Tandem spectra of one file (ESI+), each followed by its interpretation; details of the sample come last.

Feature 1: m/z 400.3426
69.0703	161	C5H9+
71.0859	138	C5H11+
76.0396	289	C2H6NO2+
81.0701	155	C6H9+
83.0858	172	C6H11+
90.0550	999	C3H8NO2+
97.1012	130	C7H13+
107.0857	172	C8H11+
109.1013	136	C8H13+
115.0754	125	C6H11O2+
Assignment: Composition C23H46NO4+; not identified further. Class: Carboxylic acids and derivatives. Eluted at 514 s.

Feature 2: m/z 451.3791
81.0701	288	C6H9+
95.0856	332	C7H11+
107.0856	204	C8H11+
109.1013	258	C8H13+
133.1013	203	C10H13+
135.1171	223	C10H15+
143.0705	999	C7H11O3+
283.2632	871	C18H35O2+ (loss of C10H16O2)
284.2665	287
433.3686	344	C28H49O3+ (loss of H2O)
Assignment: Precursor ion composition C28H51O4+; no structure assigned. Eluted at 497 s.

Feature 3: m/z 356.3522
55.0547	301	C4H7+
57.0704	802	C4H9+
69.0703	865	C5H9+
71.0860	546	C5H11+
81.0701	327	C6H9+
83.0857	999	C6H11+
95.0857	472	C7H11+
97.1014	794	C7H13+
111.1170	350	C8H15+
356.3527	735	C22H46NO2+ precursor
Assignment: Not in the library, but it fragments like FA 22:1 offset by +17.0265 = +H3N. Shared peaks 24, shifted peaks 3. Ion formula C22H46NO2+. Suggests ammonia added, most simply the ammonium adduct of the same compound. Treat the relationship as a lead only. Eluted at 548 s.

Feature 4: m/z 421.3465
95.0856	120	C7H11+
107.0855	77	C8H11+
109.1012	118	C8H13+
121.1014	142
173.1328	373	C13H17+
175.1482	183	C13H19+
191.1796	111	C14H23+
199.1490	79	C15H19+
217.1591	999	C15H21O+
421.3455	135	C30H45O+ precursor
Assignment: Composition C30H45O+; not identified further. Eluted at 562 s.

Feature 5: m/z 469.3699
69.0704	270	C5H9+
81.0702	633	C6H9+
83.0858	537	C6H11+
95.0856	999	C7H11+
97.1013	256	C7H13+
109.1014	476	C8H13+
121.1014	236
123.1172	474	C9H15+
137.1327	712	C10H17+
391.3361	246	C29H43+ (loss of C2H6O3)
Assignment: Tentative composition C31H49O3+. This ion alone may not settle the call. Eluted at 507 s.

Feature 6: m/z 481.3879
55.0548	541	C4H7+
69.0703	443	C5H9+
79.0546	419	C6H7+
81.0702	674	C6H9+
83.0858	555	C6H11+
95.0856	549	C7H11+
97.1013	999	C7H13+
107.0857	404	C8H11+
125.0963	659
481.3879	413	C29H53O5+ precursor
Assignment: Composition C29H53O5+; not identified further. Class: Glycerolipids. Eluted at 517 s.

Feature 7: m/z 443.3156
57.0704	680	C4H9+
69.0702	999	C5H9+
71.0859	562
81.0701	696	C6H9+
83.0858	647	C6H11+
95.0856	948	C7H11+
109.1013	690	C8H13+
121.1013	528
397.3528	513
443.3151	731	C28H43O4+ precursor
Assignment: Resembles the [M+H]+ spectrum of Ergosterol peroxide (CC(C)C(C)C=CC(C)C1CCC2C1(C)CCC1C23C=CC2(CC(O)CCC12C)OO3, m/z 429.3363); the precursor differs by +O -H2. 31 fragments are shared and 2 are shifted. Formula C28H42O4, [M+H]+. Treat the relationship as a lead only. Eluted at 495 s.

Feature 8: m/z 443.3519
57.0704	531	C4H9+
69.0702	907	C5H9+
71.0859	562	C5H11+
81.0701	703	C6H9+
95.0856	999	C7H11+
97.1012	521	C7H13+
107.0856	565	C8H11+
109.1013	707	C8H13+
397.3520	570
443.3470	546
Assignment: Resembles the [M+H-H2O]+ spectrum of 7alpha-Hydroxycholesterol (CC(C)CCCC(C)C1CCC2C3C(O)C=C4CC(O)CCC4(C)C3CCC12C, m/z 385.3465); the precursor differs by +C2H2O2. 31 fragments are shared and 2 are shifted. Ion formula C29H47O3+. The scaffold is a hypothesis. Eluted at 494 s.

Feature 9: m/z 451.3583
81.0702	211	C6H9+
95.0857	324	C7H11+
107.0857	225	C8H11+
109.1013	273	C8H13+
121.1015	172
187.1484	999	C14H19+
189.1644	219	C14H21+
201.1641	747	C15H21+
203.1800	213	C15H23+
391.3368	265	C29H43+ (loss of C2H4O2)
Assignment: Composition C31H47O2+; not identified further. Class: Prenol lipids. Eluted at 506 s.

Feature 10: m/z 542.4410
60.0449	999	C2H6NO+
80.0498	127	C5H6N+
81.0339	154	C5H5O+
97.0649	185	C6H9O+
140.0707	874	C7H10NO2+
141.0549	210	C7H9O3+
158.0814	899	C7H12NO3+
176.0919	313	C7H14NO4+
524.4316	230	C31H58NO5+ (loss of H2O)
542.4419	675	C31H60NO6+ precursor
Assignment: Tentative composition C31H60NO6+. Eluted at 515 s.

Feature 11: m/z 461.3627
57.0704	351	C4H9+
69.0703	427	C5H9+
71.0859	459
81.0701	836	C6H9+
83.0856	502	C6H11+
95.0855	999	C7H11+
107.0859	552	C8H11+
109.1013	486	C8H13+
425.3408	367	C29H45O2+ (loss of 2 H2O)
443.3532	509	C29H47O3+ (loss of H2O)
Assignment: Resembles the [M+H-H2O]+ spectrum of Panaxatriol (CC1(C)CCCC(C)(C2CCC3(C)C2C(O)CC2C4(C)CCC(O)C(C)(C)C4C(O)CC23C)O1, m/z 459.3833); the precursor differs by +O -CH2. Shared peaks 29, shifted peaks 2. Ion formula C29H49O4+. The formula is firmer than the structure. Eluted at 488 s.

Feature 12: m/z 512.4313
60.0449	948	C2H6NO+
81.0700	200	C6H9+
95.0492	250	C6H7O+
95.0856	226	C7H11+
126.0916	217	C7H12NO+
138.0916	999	C8H12NO+
139.0755	196	C8H11O2+
156.1021	663	C8H14NO2+
494.4219	344	C30H56NO4+ (loss of H2O)
512.4343	868	C30H58NO5+ precursor
Assignment: Level 4: C30H57NO5 | [M+H]+. Eluted at 519 s.

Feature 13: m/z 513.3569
95.0855	359	C7H11+
109.1013	325	C8H13+
121.1015	258
135.1172	222	C10H15+
161.1325	225	C12H17+
185.1329	372	C14H17+
191.1798	999	C14H23+
203.1434	479	C14H19O+
233.0787	229
263.1637	224	C16H23O3+
Assignment: Formula C32H48O5 ([M+H]+), rings plus double bonds: 9. No structure assigned. Eluted at 496 s.

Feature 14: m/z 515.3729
95.0856	274	C7H11+
133.1014	240	C10H13+
135.1169	243	C10H15+
147.1169	320	C11H15+
161.1327	289	C12H17+
187.1483	584	C14H19+
189.1639	310	C14H21+
191.1795	999	C14H23+
203.1795	273	C15H23+
395.3311	416	C28H43O+ (loss of C4H8O4)
Assignment: Composition C32H51O5+; not identified further. Eluted at 514 s.

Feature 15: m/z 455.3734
55.0548	524	C4H7+
57.0705	593	C4H9+
71.0859	502	C5H11+
81.0702	464	C6H9+
83.0858	556	C6H11+
85.1014	334	C6H13+
95.0857	625	C7H11+
97.1014	999	C7H13+
125.0963	795
455.3746	671	C27H51O5+ precursor
Assignment: Tentative composition C27H51O5+. Class: Glycerolipids. Eluted at 508 s.

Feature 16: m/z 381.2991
57.0705	234	C4H9+
69.0703	293	C5H9+
71.0859	219	C5H11+
81.0702	208	C6H9+
85.1016	125	C6H13+
95.0857	257	C7H11+
97.0650	999	C6H9O+
109.1012	115	C8H13+
125.0599	377	C7H9O2+
143.0707	250	C7H11O3+
Assignment: Composition C23H41O4+; not identified further. Eluted at 504 s.

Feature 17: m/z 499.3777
81.0702	148	C6H9+
95.0857	210	C7H11+
105.0701	165	C8H9+
109.1014	148	C8H13+
121.1014	146
135.1170	151	C10H15+
175.1485	625	C13H19+
189.1641	999	C14H21+
191.1797	695	C14H23+
203.1798	177	C15H23+
Assignment: Composition C32H51O4+; not identified further. Class: Prenol lipids. Eluted at 488 s.

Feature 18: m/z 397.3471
57.0704	518	C4H9+
81.0702	703	C6H9+
95.0856	885	C7H11+
97.1012	437	C7H13+
109.1014	695	C8H13+
135.1172	415	C10H15+
147.1171	799	C11H15+
161.1324	570	C12H17+
379.3395	694
397.3416	999
Assignment: Level 3: C28H44O | [M+H]+ | ergocalciferol or isomer | C=C1CCC(O)CC1=CC=C1CCCC2(C)C1CCC2C(C)C=CC(C)C(C)C. Class: Lipids and lipid-like molecules / Steroids and steroid derivatives. Eluted at 538 s.

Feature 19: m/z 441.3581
55.0548	260	C4H7+
57.0704	336	C4H9+
69.0703	247	C5H9+
71.0859	315	C5H11+
81.0701	216	C6H9+
83.0858	999	C6H11+
95.0856	345	C7H11+
111.0806	380	C7H11O+
129.0912	233	C7H13O2+
313.2738	556	C19H37O3+ (loss of C7H12O2)
Assignment: Level 4: C26H49O5+. Eluted at 501 s.

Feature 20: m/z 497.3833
55.0548	221	C4H7+
57.0704	324	C4H9+
69.0702	217	C5H9+
71.0860	323	C5H11+
81.0701	242	C6H9+
83.0857	999	C6H11+
95.0857	281	C7H11+
111.0806	468	C7H11O+
175.0966	606	C8H15O4+
497.3865	493	C29H53O6+ precursor
Assignment: Tentative composition C29H53O6+. Eluted at 530 s.

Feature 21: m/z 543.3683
60.0448	429
81.0701	559	C6H9+
95.0855	747	C7H11+
109.1013	567	C8H13+
133.1013	401	C10H13+
159.1173	688	C12H15+
191.1795	524	C14H23+
203.1798	453	C15H23+
233.1540	999	C15H21O2+
423.3278	744	C29H43O2+ (loss of C4H8O4)
Assignment: C33H51O6+; most likely C33H50O6 as [M+H]+. No structure assigned. Class: Prenol lipids. Eluted at 513 s.

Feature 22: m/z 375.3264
69.0703	833	C5H9+
71.0860	682	C5H11+
81.0701	647	C6H9+
95.0857	847	C7H11+
107.0857	722	C8H11+
109.1014	617	C8H13+
121.1014	999
135.1172	722	C10H15+
235.1695	889	C15H23O2+ (loss of C10H20)
375.3275	798	C25H43O2+ precursor
Assignment: Formula only (level 4): ion C25H43O2+; adduct uncertain. Eluted at 487 s.

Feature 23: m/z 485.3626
81.0701	639	C6H9+
95.0856	891	C7H11+
109.1013	479	C8H13+
123.1170	519	C9H15+
137.1326	999	C10H17+
149.1324	155	C11H17+
179.1795	169	C13H23+
201.1638	168	C15H21+
245.1539	170	C16H21O2+
425.3416	408
Assignment: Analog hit: Betulinic Acid | C=C(C)C1CCC2(C(=O)O)CCC3(C)C(CCC4C5(C)CCC(O)C(C)(C)C5CCC43C)C12 | [M+H-H2O]+ | delta +46.0055 | +CH2O2. 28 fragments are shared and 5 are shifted. Ion formula C31H49O4+. The scaffold is a hypothesis. Eluted at 494 s.

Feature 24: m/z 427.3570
69.0702	282	C5H9+
81.0701	369	C6H9+
95.0856	471	C7H11+
109.1012	301	C8H13+
145.1013	323	C11H13+
147.1169	350	C11H15+
159.1171	330	C12H15+
381.3519	487
409.3467	314	C29H45O+ (loss of H2O)
427.3574	999	C29H47O2+ precursor
Assignment: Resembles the [M+H-H2O]+ spectrum of 7alpha-Hydroxycholesterol (CC(C)CCCC(C)C1CCC2C3C(O)C=C4CC(O)CCC4(C)C3CCC12C, m/z 385.3465); the precursor differs by +C2H2O. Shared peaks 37, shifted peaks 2. Ion formula C29H47O2+. The scaffold is a hypothesis. Eluted at 529 s.

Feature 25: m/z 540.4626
59.0497	189	C3H7O+
60.0449	781	C2H6NO+
95.0492	210	C6H7O+
95.0857	107	C7H11+
126.0914	210	C7H12NO+
138.0915	999	C8H12NO+
156.1017	443	C8H14NO2+
174.1129	250	C8H16NO3+
522.4517	313	C32H60NO4+ (loss of H2O)
540.4636	748	C32H62NO5+ precursor
Assignment: Ion C32H62NO5+; neutral C32H61NO5, RDBE 3; structure open. Eluted at 554 s.

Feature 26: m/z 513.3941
60.0449	145
95.0856	193	C7H11+
109.1014	172	C8H13+
119.0858	128	C9H11+
121.1015	131
133.1013	121	C10H13+
138.0919	116
189.1640	505	C14H21+
191.1797	558	C14H23+
203.1797	999	C15H23+
Assignment: Composition C33H53O4+; not identified further. Class: Prenol lipids. Eluted at 524 s.

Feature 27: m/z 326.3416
57.0704	47	C4H9+
63.9194	20
88.0759	125	C4H10NO+
94.9400	21
102.0914	32	C5H12NO+
149.0286	23
326.3423	999	C21H44NO+ precursor
Assignment: Composition C21H44NO+; not identified further. Eluted at 559 s.
Ranked candidates for C21H43NO [M+H]+: N-propan-2-yloctadecanamide, CCCCCCCCCCCCCCCCCC(=O)NC(C)C (0.16); 4-heptadecylmorpholine, CCCCCCCCCCCCCCCCCN1CCOCC1 (0.08); other (0.76)

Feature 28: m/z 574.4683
60.0449	999	C2H6NO+
81.0702	220	C6H9+
136.0760	265	C8H10NO+
137.0599	401	C8H9O2+
142.0866	299	C7H12NO2+
154.0865	906	C8H12NO2+
172.0971	517	C8H14NO3+
190.1072	263	C8H16NO4+
383.2043	224
556.4592	599	C32H62NO6+ (loss of H2O)
Assignment: Level 4: C32H63NO7 | [M+H]+. Eluted at 487 s.

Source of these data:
Mass spectrometer: Q Exactive
Sample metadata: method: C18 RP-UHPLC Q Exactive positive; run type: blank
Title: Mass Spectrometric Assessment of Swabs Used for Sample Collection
Keywords: Swab, metabolomics, GNPS, feces
Accession: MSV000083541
